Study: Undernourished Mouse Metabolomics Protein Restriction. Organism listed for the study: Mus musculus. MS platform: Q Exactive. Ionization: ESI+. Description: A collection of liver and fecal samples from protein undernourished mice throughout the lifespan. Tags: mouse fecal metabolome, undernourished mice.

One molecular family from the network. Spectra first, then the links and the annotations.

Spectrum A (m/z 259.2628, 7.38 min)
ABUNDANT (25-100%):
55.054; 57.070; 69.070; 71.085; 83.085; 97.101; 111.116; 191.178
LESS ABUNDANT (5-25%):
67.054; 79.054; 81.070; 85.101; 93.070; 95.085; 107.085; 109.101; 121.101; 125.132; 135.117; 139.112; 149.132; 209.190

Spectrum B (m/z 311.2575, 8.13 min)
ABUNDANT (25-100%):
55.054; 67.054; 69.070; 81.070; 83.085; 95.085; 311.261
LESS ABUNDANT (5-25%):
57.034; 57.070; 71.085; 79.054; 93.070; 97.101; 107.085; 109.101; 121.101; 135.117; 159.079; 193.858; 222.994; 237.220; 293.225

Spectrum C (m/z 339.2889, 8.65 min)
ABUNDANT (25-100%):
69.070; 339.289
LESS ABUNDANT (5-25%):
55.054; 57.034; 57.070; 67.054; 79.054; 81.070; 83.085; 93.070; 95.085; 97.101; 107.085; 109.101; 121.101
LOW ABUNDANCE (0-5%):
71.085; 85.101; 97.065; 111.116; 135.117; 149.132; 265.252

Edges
C vs B: delta m/z 28.031, +C2H4
C vs A: delta m/z 80.026, +C5H4O

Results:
B: [M+H-H2O]+ of MG 16:1, C19H36O4; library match, given at the level the spectrum supports. The chain is known only by its carbons and double bonds.
C: The ion is C21H39O3+. Likely class: Glycerolipids.
A: Likely formula C16H34O2 ([M+H]+, ion C16H35O2+). Likely class: Fatty Acyls. Confidence 0.96.
